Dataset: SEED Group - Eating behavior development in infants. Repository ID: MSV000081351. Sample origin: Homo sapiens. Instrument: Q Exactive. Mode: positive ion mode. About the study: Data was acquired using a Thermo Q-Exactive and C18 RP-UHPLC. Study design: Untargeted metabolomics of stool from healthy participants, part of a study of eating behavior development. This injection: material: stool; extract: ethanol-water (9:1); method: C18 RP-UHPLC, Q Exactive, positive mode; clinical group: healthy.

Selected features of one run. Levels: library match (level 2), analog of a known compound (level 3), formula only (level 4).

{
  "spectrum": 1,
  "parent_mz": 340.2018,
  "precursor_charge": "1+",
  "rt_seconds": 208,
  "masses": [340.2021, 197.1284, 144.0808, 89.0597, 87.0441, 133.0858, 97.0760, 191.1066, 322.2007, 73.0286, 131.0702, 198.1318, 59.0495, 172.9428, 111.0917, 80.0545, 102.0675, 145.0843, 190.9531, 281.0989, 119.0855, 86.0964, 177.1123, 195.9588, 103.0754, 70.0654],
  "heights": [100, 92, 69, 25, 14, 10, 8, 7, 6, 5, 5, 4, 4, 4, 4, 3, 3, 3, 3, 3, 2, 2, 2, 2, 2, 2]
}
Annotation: Composition C20H26N3O2+; not identified further. Confidence 0.97.
Annotated peaks: 73.0286 C3H5O2+ | 87.0441 C4H7O2+ | 97.0760 C5H9N2+ | 144.0808 C10H10N+ | 191.1066 C12H15O2+ | 197.1284 C10H17N2O2+ | 340.2021 C20H26N3O2+ (precursor)

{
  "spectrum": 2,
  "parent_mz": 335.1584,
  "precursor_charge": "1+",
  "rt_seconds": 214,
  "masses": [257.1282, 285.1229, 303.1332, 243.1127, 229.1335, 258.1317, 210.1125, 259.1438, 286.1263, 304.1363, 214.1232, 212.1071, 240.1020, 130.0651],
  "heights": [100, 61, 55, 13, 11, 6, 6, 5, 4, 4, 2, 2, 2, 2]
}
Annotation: Ion C17H23N2O5+, likely [M+H]+ of C17H22N2O5; structure open. Confidence 0.99.
Annotated peaks: 210.1125 C11H16NO3+ | 229.1335 C14H17N2O+ | 243.1127 C14H15N2O2+ (C3H8O3 lost) | 257.1282 C15H17N2O2+ (C2H6O3 lost) | 259.1438 C15H19N2O2+ (C2H4O3 lost) | 285.1229 C16H17N2O3+ (CH6O2 lost) | 303.1332 C16H19N2O4+ (CH4O lost)

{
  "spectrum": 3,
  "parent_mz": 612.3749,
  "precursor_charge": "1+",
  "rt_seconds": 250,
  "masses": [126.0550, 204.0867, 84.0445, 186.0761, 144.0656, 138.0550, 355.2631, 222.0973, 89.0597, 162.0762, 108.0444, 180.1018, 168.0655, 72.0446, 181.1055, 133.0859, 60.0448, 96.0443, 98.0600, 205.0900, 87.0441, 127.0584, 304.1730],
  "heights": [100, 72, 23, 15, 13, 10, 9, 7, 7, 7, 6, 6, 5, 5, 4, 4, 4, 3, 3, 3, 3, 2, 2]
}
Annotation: Ion C32H54NO10+, likely [M+H]+ of C32H53NO10; structure open. Likely class: Steroids and steroid derivatives. Confidence 0.95.
Annotated peaks: 72.0446 C3H6NO+ | 84.0445 C4H6NO+ | 89.0597 C4H9O2+ | 108.0444 C6H6NO+ | 126.0550 C6H8NO2+ | 138.0550 C7H8NO2+ | 144.0656 C6H10NO3+ | 162.0762 C6H12NO4+ | 168.0655 C8H10NO3+ | 180.1018 C10H14NO2+ | 186.0761 C8H12NO4+ | 204.0867 C8H14NO5+ | 222.0973 C8H16NO6+ | 355.2631 C24H35O2+
Ranked candidates for C32H53NO10 [M+H]+: 17% CC(=O)NC1C(OC2CCC3(C)C(C2)C(O)C(O)C2C4CCC(C(C)CCC(=O)O)C4(C)CCC23)OC(CO)C(O)C1O | 11% CC(=O)NC1C(OC2CCC3(C)C(C2)CC(O)C2C3CC(O)C3(C)C(C(C)CCC(=O)O)CCC23)OC(CO)C(O)C1O | 6% CC(=O)NC1C(OC2C(O)C3C4CCC(C(C)CCC(=O)O)C4(C)CCC3C3(C)CCC(O)CC23)OC(CO)C(O)C1O (in silico) | 66% none of these

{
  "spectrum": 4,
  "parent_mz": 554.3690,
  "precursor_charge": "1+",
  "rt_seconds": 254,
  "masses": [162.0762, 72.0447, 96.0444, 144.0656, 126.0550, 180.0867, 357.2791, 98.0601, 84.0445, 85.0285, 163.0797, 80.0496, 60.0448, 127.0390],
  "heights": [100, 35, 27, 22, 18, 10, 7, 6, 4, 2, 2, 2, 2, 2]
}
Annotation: Ion C30H52NO8+, likely [M+H]+ of C30H51NO8; structure open. Likely class: Steroids and steroid derivatives. Confidence 0.90.
Annotated peaks: 72.0447 C3H6NO+ | 84.0445 C4H6NO+ | 96.0444 C5H6NO+ | 98.0601 C5H8NO+ | 126.0550 C6H8NO2+ | 144.0656 C6H10NO3+ | 162.0762 C6H12NO4+ | 180.0867 C6H14NO5+ | 357.2791 C24H37O2+

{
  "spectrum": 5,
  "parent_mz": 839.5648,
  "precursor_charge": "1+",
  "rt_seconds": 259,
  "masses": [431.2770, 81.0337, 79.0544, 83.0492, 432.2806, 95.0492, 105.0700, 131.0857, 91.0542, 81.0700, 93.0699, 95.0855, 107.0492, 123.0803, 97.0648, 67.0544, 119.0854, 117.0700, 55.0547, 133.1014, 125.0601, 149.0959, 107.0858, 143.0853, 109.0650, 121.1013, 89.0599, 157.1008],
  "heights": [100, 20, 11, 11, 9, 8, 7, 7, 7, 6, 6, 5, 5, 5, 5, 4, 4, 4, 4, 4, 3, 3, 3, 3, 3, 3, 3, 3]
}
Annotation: Composition C48H80NaO10+; not identified further. Confidence 0.98.
Annotated peaks: 67.0544 C5H7+ | 79.0544 C6H7+ | 81.0337 C5H5O+ | 81.0700 C6H9+ | 83.0492 C5H7O+ | 91.0542 C7H7+ | 93.0699 C7H9+ | 95.0492 C6H7O+ | 95.0855 C7H11+ | 97.0648 C6H9O+ | 105.0700 C8H9+ | 107.0492 C7H7O+ | 123.0803 C8H11O+ | 131.0857 C10H11+ | 431.2770 C24H40NaO5+

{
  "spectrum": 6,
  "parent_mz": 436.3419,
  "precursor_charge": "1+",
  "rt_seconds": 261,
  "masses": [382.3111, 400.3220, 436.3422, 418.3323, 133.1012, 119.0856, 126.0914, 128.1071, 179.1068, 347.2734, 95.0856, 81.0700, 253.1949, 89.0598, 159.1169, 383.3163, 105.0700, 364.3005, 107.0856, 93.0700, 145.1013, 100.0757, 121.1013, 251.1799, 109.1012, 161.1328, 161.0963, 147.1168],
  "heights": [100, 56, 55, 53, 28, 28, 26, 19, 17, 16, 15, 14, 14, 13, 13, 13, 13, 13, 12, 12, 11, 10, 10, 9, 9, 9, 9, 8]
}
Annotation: Ion C26H46NO4+, likely [M+H]+ of C26H45NO4; structure open. Likely class: Steroids and steroid derivatives. Confidence 0.95.
Annotated peaks: 81.0700 C6H9+ | 93.0700 C7H9+ | 95.0856 C7H11+ | 100.0757 C5H10NO+ | 105.0700 C8H9+ | 107.0856 C8H11+ | 109.1012 C8H13+ | 119.0856 C9H11+ | 121.1013 C9H13+ | 126.0914 C7H12NO+ | 128.1071 C7H14NO+ | 145.1013 C11H13+ | 147.1168 C11H15+ | 159.1169 C12H15+ | 161.0963 C11H13O+ | 161.1328 C12H17+ | 179.1068 C11H15O2+ | 347.2734 C26H35+ (H11NO4 lost) | 364.3005 C26H38N+ (H8O4 lost) | 382.3111 C26H40NO+ (3 H2O lost) | 400.3220 C26H42NO2+ (2 H2O lost) | 418.3323 C26H44NO3+ (H2O lost) | 436.3422 C26H46NO4+ (precursor)

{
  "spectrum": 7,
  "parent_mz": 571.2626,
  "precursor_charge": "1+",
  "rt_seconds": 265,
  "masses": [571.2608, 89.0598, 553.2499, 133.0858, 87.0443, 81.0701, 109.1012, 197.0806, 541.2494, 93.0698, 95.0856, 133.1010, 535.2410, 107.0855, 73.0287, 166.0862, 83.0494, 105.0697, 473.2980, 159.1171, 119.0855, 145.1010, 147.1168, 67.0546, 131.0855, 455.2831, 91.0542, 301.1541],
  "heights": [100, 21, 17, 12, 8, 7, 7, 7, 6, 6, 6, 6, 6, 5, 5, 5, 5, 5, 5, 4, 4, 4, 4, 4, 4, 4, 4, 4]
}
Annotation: Level 4: C28H40N2O9 | [M+Na]+.
Annotated peaks: 67.0546 C5H7+ | 73.0287 C3H5O2+ | 81.0701 C6H9+ | 83.0494 C5H7O+ | 87.0443 C4H7O2+ | 89.0598 C4H9O2+ | 91.0542 C7H7+ | 93.0698 C7H9+ | 95.0856 C7H11+ | 105.0697 C8H9+ | 107.0855 C8H11+ | 109.1012 C8H13+ | 119.0855 C9H11+ | 131.0855 C10H11+ | 145.1010 C11H13+ | 147.1168 C11H15+ | 159.1171 C12H15+ | 166.0862 C9H12NO2+ | 197.0806 C10H13O4+ | 301.1541 C17H21N2O3+ | 553.2499 C28H38N2NaO8+ (H2O lost) | 571.2608 C28H40N2NaO9+ (precursor)

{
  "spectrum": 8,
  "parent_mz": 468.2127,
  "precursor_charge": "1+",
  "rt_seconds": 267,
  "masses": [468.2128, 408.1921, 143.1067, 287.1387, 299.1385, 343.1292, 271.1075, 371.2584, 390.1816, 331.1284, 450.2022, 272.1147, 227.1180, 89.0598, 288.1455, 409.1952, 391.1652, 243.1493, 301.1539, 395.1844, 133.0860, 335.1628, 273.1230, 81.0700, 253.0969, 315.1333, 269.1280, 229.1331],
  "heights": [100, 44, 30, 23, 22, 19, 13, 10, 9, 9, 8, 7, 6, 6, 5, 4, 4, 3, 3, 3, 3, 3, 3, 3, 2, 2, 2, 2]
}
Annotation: Ion C25H30N3O6+, likely [M+H]+ of C25H29N3O6; structure open. Likely class: Tetrapyrroles and derivatives. Confidence 0.96.
Annotated peaks: 81.0700 C6H9+ | 143.1067 C8H15O2+ | 227.1180 C14H15N2O+ | 229.1331 C14H17N2O+ | 243.1493 C15H19N2O+ | 253.0969 C15H13N2O2+ | 269.1280 C16H17N2O2+ | 271.1075 C15H15N2O3+ | 272.1147 C15H16N2O3+• | 273.1230 C15H17N2O3+ | 287.1387 C16H19N2O3+ | 299.1385 C17H19N2O3+ | 301.1539 C17H21N2O3+ | 315.1333 C17H19N2O4+ | 331.1284 C17H19N2O5+ | 343.1292 C18H19N2O5+ | 390.1816 C23H24N3O3+ (C2H6O3 lost) | 391.1652 C23H23N2O4+ (C2H7NO2 lost) | 395.1844 C24H27O5+ (CH3N3O lost) | 408.1921 C23H26N3O4+ (C2H4O2 lost) | 450.2022 C25H28N3O5+ (H2O lost) | 468.2128 C25H30N3O6+ (precursor)
Ranked candidates for C25H29N3O6 [M+H]+: 10% CCC1=C(C)C(=Cc2[nH]c(C=C3NC(=O)C(C)=C3CCC(=O)O)c(CCC(=O)O)c2C)NC1=O (in silico) | 3% CCC1=C(C)C(=O)NC1=Cc1[nH]c(C=C2NC(=O)C(C)=C2CCC(=O)O)c(CCC(=O)O)c1C (in silico) | 87% none of these

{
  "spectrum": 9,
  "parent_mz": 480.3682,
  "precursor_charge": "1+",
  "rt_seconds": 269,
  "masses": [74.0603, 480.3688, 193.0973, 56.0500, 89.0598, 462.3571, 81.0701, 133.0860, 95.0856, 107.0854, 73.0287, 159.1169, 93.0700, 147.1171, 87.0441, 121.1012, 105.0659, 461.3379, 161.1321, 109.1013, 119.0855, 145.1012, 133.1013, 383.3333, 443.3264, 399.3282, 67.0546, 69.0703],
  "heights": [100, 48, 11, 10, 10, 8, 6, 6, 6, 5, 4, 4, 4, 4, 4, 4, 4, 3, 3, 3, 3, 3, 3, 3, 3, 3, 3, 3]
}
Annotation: Ion C28H50NO5+, likely [M+H]+ of C28H49NO5; structure open. Likely class: Steroids and steroid derivatives. Confidence 0.79.
Annotated peaks: 56.0500 C3H6N+ | 73.0287 C3H5O2+ | 74.0603 C3H8NO+ | 81.0701 C6H9+ | 93.0700 C7H9+ | 95.0856 C7H11+ | 107.0854 C8H11+ | 159.1169 C12H15+ | 462.3571 C28H48NO4+ (H2O lost) | 480.3688 C28H50NO5+ (precursor)

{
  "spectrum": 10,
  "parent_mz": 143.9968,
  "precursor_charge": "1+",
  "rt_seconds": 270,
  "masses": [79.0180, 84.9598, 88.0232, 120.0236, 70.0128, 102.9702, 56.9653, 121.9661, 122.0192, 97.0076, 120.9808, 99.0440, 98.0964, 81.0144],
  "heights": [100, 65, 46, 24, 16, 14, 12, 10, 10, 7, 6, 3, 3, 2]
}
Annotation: No annotation.

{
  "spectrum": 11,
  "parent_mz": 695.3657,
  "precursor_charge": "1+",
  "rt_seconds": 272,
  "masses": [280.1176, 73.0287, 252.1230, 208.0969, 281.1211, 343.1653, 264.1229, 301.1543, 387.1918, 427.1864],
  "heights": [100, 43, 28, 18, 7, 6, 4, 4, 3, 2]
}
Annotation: Unassigned.

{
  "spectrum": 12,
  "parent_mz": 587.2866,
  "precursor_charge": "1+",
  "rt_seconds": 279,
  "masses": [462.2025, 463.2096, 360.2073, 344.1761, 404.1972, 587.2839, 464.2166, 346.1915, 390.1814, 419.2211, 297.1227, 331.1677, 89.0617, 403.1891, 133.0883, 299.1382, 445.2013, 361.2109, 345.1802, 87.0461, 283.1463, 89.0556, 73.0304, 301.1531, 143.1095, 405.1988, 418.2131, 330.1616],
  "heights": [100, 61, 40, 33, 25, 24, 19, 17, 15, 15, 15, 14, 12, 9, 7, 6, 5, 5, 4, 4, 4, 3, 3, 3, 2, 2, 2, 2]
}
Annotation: Ion C33H39N4O6+, likely [M+H]+ of C33H38N4O6; structure open. Likely class: Tetrapyrroles and derivatives. Confidence 0.91.
Annotated peaks: 297.1227 C17H17N2O3+ | 299.1382 C17H19N2O3+ | 331.1677 C21H21N3O+• | 344.1761 C22H22N3O+ | 346.1915 C22H24N3O+ | 360.2073 C23H26N3O+ | 390.1814 C23H24N3O3+ | 404.1972 C24H26N3O3+ | 445.2013 C28H29O5+ | 462.2025 C26H28N3O5+ | 464.2166 C26H30N3O5+ | 587.2839 C33H39N4O6+ (precursor)
Ranked candidates for C33H38N4O6 [M+H]+: 12% C=CC1=C(C)C(=O)NC1=CC1=NC(=Cc2[nH]c(CC3NC(=O)C(CC)=C3C)c(C)c2CCC(=O)O)C(CCC(=O)O)=C1C (in silico) | 88% none of these

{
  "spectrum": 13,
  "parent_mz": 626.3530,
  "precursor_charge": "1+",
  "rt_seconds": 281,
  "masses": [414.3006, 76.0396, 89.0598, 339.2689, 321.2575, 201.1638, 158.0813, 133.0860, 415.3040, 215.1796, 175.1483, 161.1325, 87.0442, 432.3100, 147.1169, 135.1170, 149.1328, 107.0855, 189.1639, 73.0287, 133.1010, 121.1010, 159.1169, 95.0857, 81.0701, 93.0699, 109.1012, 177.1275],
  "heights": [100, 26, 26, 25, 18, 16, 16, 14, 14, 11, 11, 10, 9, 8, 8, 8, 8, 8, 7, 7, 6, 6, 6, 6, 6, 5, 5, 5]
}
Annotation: Ion C32H52NO11+, likely [M+H]+ of C32H51NO11; structure open. Likely class: Steroids and steroid derivatives. Confidence 0.94.
Annotated peaks: 73.0287 C3H5O2+ | 76.0396 C2H6NO2+ | 81.0701 C6H9+ | 87.0442 C4H7O2+ | 89.0598 C4H9O2+ | 93.0699 C7H9+ | 95.0857 C7H11+ | 107.0855 C8H11+ | 109.1012 C8H13+ | 121.1010 C9H13+ | 135.1170 C10H15+ | 147.1169 C11H15+ | 149.1328 C11H17+ | 158.0813 C7H12NO3+ | 159.1169 C12H15+ | 161.1325 C12H17+ | 175.1483 C13H19+ | 177.1275 C12H17O+ | 189.1639 C14H21+ | 201.1638 C15H21+ | 215.1796 C16H23+ | 321.2575 C24H33+ | 339.2689 C24H35O+ | 414.3006 C26H40NO3+ | 432.3100 C26H42NO4+
Ranked candidates for C32H51NO11 [M+H]+: 17% Glycochenodeoxycholic acid 3-glucuronide, CC(CCC(=O)NCC(=O)O)C1CCC2C3C(O)CC4CC(OC5OC(C(=O)O)C(O)C(O)C5O)CCC4(C)C3CCC12C | 12% CC(CCC(=O)NCC(=O)O)C1CCC2C3CCC4CC(OC5OC(C(=O)O)C(O)C(O)C5O)CCC4(C)C3CC(O)C12C (in silico) | 71% none of these

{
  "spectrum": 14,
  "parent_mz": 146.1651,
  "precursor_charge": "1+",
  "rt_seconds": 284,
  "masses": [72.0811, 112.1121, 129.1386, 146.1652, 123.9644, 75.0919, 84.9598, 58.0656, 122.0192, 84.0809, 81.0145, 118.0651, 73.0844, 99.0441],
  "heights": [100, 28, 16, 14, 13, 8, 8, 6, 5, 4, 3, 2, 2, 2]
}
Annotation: Composition C7H20N3+; not identified further. This ion alone may not settle the call. Confidence 0.98.
Annotated peaks: 58.0656 C3H8N+ (C4H12N2 lost) | 72.0811 C4H10N+ (C3H10N2 lost) | 75.0919 C3H11N2+ (C4H9N lost) | 129.1386 C7H17N2+ (NH3 lost) | 146.1652 C7H20N3+ (precursor)

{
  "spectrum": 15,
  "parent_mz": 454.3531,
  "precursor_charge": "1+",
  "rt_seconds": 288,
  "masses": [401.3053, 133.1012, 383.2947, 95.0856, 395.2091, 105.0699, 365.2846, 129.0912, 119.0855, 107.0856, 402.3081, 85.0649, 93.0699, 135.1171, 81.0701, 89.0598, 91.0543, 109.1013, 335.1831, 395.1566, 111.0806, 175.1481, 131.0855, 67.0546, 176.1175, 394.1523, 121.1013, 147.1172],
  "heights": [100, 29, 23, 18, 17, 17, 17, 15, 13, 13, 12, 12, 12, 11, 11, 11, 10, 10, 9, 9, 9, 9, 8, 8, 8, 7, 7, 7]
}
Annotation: Ion C26H48NO5+, likely [M+NH4]+ of C26H44O5; structure open. Likely class: Steroids and steroid derivatives. Confidence 0.90.
Annotated peaks: 67.0546 C5H7+ | 81.0701 C6H9+ | 85.0649 C5H9O+ | 91.0543 C7H7+ | 93.0699 C7H9+ | 95.0856 C7H11+ | 105.0699 C8H9+ | 107.0856 C8H11+ | 109.1013 C8H13+ | 111.0806 C7H11O+ | 119.0855 C9H11+ | 121.1013 C9H13+ | 129.0912 C7H13O2+ | 131.0855 C10H11+ | 135.1171 C10H15+ | 147.1172 C11H15+ | 175.1481 C13H19+ | 365.2846 C26H37O+ (H11NO4 lost) | 383.2947 C26H39O2+ (H9NO3 lost) | 401.3053 C26H41O3+ (2 H2O + NH3 lost)

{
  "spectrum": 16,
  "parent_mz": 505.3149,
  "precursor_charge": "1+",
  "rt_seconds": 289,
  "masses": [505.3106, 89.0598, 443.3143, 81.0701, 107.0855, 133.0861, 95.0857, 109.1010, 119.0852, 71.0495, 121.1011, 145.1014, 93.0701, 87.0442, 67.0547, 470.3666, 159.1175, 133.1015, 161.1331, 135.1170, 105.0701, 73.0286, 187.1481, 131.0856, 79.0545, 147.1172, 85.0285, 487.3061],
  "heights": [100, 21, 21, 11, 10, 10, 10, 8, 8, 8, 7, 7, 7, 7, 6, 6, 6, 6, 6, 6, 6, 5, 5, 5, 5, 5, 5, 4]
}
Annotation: Ion C27H46NaO7+, likely [M+Na]+ of C27H46O7; structure open. Confidence 0.93.
Annotated peaks: 67.0547 C5H7+ | 71.0495 C4H7O+ | 73.0286 C3H5O2+ | 79.0545 C6H7+ | 81.0701 C6H9+ | 85.0285 C4H5O2+ | 87.0442 C4H7O2+ | 93.0701 C7H9+ | 95.0857 C7H11+ | 105.0701 C8H9+ | 107.0855 C8H11+ | 109.1010 C8H13+ | 119.0852 C9H11+ | 121.1011 C9H13+ | 131.0856 C10H11+ | 135.1170 C10H15+ | 145.1014 C11H13+ | 147.1172 C11H15+ | 159.1175 C12H15+ | 161.1331 C12H17+ | 187.1481 C14H19+ | 443.3143 C26H44NaO4+ (CH2O3 lost) | 505.3106 C27H46NaO7+ (precursor)

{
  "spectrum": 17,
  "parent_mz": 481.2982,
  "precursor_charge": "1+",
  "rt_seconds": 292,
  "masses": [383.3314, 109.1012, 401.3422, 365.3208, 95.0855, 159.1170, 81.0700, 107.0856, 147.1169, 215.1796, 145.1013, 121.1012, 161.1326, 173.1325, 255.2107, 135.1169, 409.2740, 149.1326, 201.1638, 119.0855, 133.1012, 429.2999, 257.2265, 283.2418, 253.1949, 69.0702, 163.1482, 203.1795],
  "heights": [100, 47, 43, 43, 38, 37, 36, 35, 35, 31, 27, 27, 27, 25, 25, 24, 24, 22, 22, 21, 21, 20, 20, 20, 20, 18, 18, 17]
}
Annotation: Composition C27H45O5S+; not identified further. Likely class: Steroids and steroid derivatives. Confidence 0.95.
Annotated peaks: 69.0702 C5H9+ | 81.0700 C6H9+ | 95.0855 C7H11+ | 107.0856 C8H11+ | 109.1012 C8H13+ | 119.0855 C9H11+ | 121.1012 C9H13+ | 135.1169 C10H15+ | 145.1013 C11H13+ | 147.1169 C11H15+ | 149.1326 C11H17+ | 159.1170 C12H15+ | 161.1326 C12H17+ | 163.1482 C12H19+ | 173.1325 C13H17+ | 201.1638 C15H21+ | 203.1795 C15H23+ | 215.1796 C16H23+ | 253.1949 C19H25+ | 255.2107 C19H27+ | 257.2265 C19H29+ | 283.2418 C21H31+ | 383.3314 C27H43O+ (H2O4S lost) | 401.3422 C27H45O2+ (SO3 lost) | 409.2740 C27H37O3+ (H8O2S lost) | 429.2999 C27H41O4+ (H4OS lost)

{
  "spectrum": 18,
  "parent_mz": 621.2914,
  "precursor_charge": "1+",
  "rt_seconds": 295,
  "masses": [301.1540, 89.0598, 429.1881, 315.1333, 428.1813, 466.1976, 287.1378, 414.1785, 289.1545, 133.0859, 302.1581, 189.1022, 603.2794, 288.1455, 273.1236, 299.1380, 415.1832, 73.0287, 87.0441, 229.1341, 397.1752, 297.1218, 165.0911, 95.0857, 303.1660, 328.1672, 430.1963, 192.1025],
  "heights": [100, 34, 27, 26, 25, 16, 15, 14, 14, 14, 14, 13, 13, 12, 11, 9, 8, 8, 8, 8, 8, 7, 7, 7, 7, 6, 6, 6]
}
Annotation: Ion C33H41N4O8+, likely [M+H]+ of C33H40N4O8; structure open. Likely class: Tetrapyrroles and derivatives. Confidence 0.94.
Annotated peaks: 73.0287 C3H5O2+ | 87.0441 C4H7O2+ | 95.0857 C7H11+ | 165.0911 C10H13O2+ | 189.1022 C11H13N2O+ | 192.1025 C11H14NO2+ | 229.1341 C14H17N2O+ | 273.1236 C15H17N2O3+ | 287.1378 C16H19N2O3+ | 289.1545 C16H21N2O3+ | 299.1380 C17H19N2O3+ | 301.1540 C17H21N2O3+ | 303.1660 C12H23N4O5+ | 315.1333 C17H19N2O4+ | 397.1752 C22H25N2O5+ | 414.1785 C22H26N2O6+• | 415.1832 C17H27N4O8+ | 428.1813 C22H26N3O6+ | 429.1881 C22H27N3O6+• | 430.1963 C22H28N3O6+ | 466.1976 C25H28N3O6+ | 603.2794 C33H39N4O7+ (H2O lost)

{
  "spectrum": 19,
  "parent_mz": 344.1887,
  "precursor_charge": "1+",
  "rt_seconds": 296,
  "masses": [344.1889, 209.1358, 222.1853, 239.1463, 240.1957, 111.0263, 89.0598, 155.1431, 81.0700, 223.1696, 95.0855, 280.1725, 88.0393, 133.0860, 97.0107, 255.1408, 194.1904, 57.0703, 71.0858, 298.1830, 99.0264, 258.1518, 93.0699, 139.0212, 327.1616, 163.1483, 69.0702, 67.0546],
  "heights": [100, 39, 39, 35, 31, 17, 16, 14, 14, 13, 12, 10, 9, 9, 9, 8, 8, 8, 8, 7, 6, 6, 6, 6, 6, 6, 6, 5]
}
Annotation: Ion C17H30NO4S+, likely [M+H]+ of C17H29NO4S; structure open. Confidence 0.74.
Annotated peaks: 57.0703 C4H9+ | 67.0546 C5H7+ | 69.0702 C5H9+ | 71.0858 C5H11+ | 81.0700 C6H9+ | 88.0393 C3H6NO2+ | 93.0699 C7H9+ | 95.0855 C7H11+ | 97.0107 C5H5S+ | 99.0264 C5H7S+ | 111.0263 C6H7S+ | 139.0212 C7H7OS+ | 155.1431 C10H19O+ | 163.1483 C12H19+ | 194.1904 C13H24N+ | 209.1358 C13H21S+ | 222.1853 C14H24NO+ | 223.1696 C14H23O2+ | 239.1463 C14H23OS+ | 240.1957 C14H26NO2+ | 255.1408 C14H23O2S+ (C3H7NO2 lost) | 258.1518 C13H24NO2S+ (C4H6O2 lost) | 280.1725 C16H26NOS+ (CH2O2 + H2O lost) | 298.1830 C16H28NO2S+ (CH2O2 lost) | 327.1616 C17H27O4S+ (NH3 lost) | 344.1889 C17H30NO4S+ (precursor)

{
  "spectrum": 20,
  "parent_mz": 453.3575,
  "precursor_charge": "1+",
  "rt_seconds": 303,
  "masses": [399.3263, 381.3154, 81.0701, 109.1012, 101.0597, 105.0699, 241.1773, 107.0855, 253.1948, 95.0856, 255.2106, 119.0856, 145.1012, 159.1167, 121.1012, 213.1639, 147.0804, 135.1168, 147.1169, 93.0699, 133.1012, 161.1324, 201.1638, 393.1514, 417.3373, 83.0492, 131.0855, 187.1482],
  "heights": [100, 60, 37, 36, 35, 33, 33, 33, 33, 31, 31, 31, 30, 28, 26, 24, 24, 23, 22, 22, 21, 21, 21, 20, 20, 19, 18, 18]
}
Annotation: Level 3: C27H48O5 | [M+H]+ | 5beta-Bufol or isomer | CC(CCCC(C)(O)CO)C1CCC2C3C(O)CC4CC(O)CCC4(C)C3CC(O)C12C Ambiguous: CC(CO)C(O)CCC(C)C1CCC2C3C(O)CC4CC(O)CCC4(C)C3CC(O)C12C fits too.
Annotated peaks: 105.0699 C8H9+ | 107.0855 C8H11+ | 109.1012 C8H13+ | 119.0856 C9H11+ | 121.1012 C9H13+ | 131.0855 C10H11+ | 135.1168 C10H15+ | 145.1012 C11H13+ | 147.1169 C11H15+ | 159.1167 C12H15+ | 161.1324 C12H17+ | 187.1482 C14H19+ | 201.1638 C15H21+ | 213.1639 C16H21+ | 381.3154 C27H41O+ (H8O4 lost) | 399.3263 C27H43O2+ (3 H2O lost)
